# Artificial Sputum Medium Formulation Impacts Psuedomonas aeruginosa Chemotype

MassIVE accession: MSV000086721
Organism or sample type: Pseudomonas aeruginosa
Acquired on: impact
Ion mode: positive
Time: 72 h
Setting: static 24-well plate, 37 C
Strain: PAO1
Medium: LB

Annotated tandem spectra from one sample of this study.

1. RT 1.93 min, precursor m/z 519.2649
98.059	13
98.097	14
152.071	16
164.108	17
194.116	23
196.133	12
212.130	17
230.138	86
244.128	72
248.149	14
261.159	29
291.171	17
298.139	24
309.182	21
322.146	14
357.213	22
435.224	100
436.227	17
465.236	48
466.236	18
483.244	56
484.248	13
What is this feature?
Likely formula C22H38N4O10 ([M+H]+, ion C22H39N4O10+).
Fragment ions: 98.059 = C5H8NO+ | 98.097 = C6H12N+ | 152.071 = C8H10NO2+ | 194.116 = C11H16NO2+ | 196.133 = C11H18NO2+ | 212.130 = C14H16N2+• | 230.138 = C11H20NO4+ | 244.128 = C10H18N3O4+ | 248.149 = C11H22NO5+ | 261.159 = C15H21N2O2+ | 291.171 = C16H23N2O3+ | 298.139 = C13H20N3O5+ | 309.182 = C16H25N2O4+ | 357.213 = C16H29N4O5+ | 465.236 = C22H33N4O7+ loss of 3 H2O | 483.244 = C22H35N4O8+ loss of 2 H2O

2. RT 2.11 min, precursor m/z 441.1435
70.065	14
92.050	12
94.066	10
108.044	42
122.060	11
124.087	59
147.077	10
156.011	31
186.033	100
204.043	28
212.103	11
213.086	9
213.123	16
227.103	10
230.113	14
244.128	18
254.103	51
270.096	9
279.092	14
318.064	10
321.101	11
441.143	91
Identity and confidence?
Likely formula C18H24N4O7S ([M+H]+, ion C18H25N4O7S+).
Fragment ions: 70.065 = C4H8N+ | 92.050 = C6H6N+ | 108.044 = C6H6NO+ | 122.060 = C7H8NO+ | 124.087 = C6H10N3+ | 156.011 = C6H6NO2S+ | 212.103 = C9H14N3O3+ | 213.086 = C9H13N2O4+ | 213.123 = C10H17N2O3+ | 227.103 = C10H15N2O4+ | 230.113 = C9H16N3O4+ | 244.128 = C10H18N3O4+ | 254.103 = C12H16NO5+ | 270.096 = C12H16NO6+ | 318.064 = C12H16NO7S+ | 441.143 = C18H25N4O7S+ precursor
Ranked candidates for C18H24N4O7S [M+H]+: Cc1cc(C)nc(NS(=O)(=O)c2ccc(NC3OC(CO)C(O)C(O)C3O)cc2)n1: 61% | other: 39%

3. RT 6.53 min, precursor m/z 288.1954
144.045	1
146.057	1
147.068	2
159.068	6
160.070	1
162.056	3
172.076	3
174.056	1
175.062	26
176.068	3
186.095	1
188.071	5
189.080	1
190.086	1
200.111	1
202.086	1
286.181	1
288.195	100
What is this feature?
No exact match. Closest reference: 1-Methyl-2-nonylquinolin-4(1H)-one, CCCCCCCCCc1cc(=O)c2ccccc2n1C ([M+H]+ 286.2165), shifted by +1.9793 (+O -CH2). Ion C18H26NO2+, neutral C18H25NO2. Treat the relationship as a lead only.
Fragment ions: 159.068 = C10H9NO+• | 172.076 = C11H10NO+ | 174.056 = C10H8NO2+ | 175.062 = C10H9NO2+• | 188.071 = C11H10NO2+ | 202.086 = C12H12NO2+ loss of C6H14 | 288.195 = C18H26NO2+ precursor

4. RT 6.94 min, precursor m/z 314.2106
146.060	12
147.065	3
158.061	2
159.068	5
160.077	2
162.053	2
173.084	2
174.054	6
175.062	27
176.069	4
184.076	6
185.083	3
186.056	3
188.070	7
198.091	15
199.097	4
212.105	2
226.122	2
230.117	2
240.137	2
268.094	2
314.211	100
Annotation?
Level 3: related to the [M+H]+ ion of a known compound, CCCCCCCCC=CCc1[nH]c2ccccc2c(=O)c1C, with +O -CH2 (+1.9793 Da). So [M+H]+ of C20H27NO2. The link is tentative.
Fragment ions: 146.060 = C9H8NO+ | 174.054 = C10H8NO2+ | 175.062 = C10H9NO2+• | 184.076 = C12H10NO+ | 185.083 = C12H11NO+• | 188.070 = C11H10NO2+ | 198.091 = C13H12NO+ | 314.211 = C20H28NO2+ precursor

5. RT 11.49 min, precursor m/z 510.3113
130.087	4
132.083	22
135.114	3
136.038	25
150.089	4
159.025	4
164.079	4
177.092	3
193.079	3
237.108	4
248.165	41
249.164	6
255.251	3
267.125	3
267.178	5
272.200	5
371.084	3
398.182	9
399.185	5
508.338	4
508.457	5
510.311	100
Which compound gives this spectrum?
Likely formula C33H39N3O2 ([M+H]+, ion C33H40N3O2+).
Fragment ions: 136.038 = C7H6NO2+ | 248.165 = C15H22NO2+ | 249.164 = C19H21+ | 272.200 = C18H26NO+ | 510.311 = C33H40N3O2+ precursor
Ranked candidates for C33H39N3O2 [M+H]+: Cyasorb, CCCCCCCCOc1ccc(-c2nc(-c3ccc(C)cc3C)nc(-c3ccc(C)cc3C)n2)c(O)c1: 30% | Cc1ccc(-c2nc(-c3ccc(C)cc3C)nc(-c3ccc(OCCCCCC(C)C)cc3O)n2)c(C)c1: 7% | CCCCCCC(C)Oc1ccc(-c2nc(-c3ccc(C)cc3C)nc(-c3ccc(C)cc3C)n2)c(O)c1: 7% | CCCCCCCCOc1ccc(-c2nc(-c3cc(C)ccc3C)nc(-c3cc(C)ccc3C)n2)c(O)c1: 6% | other: 50%
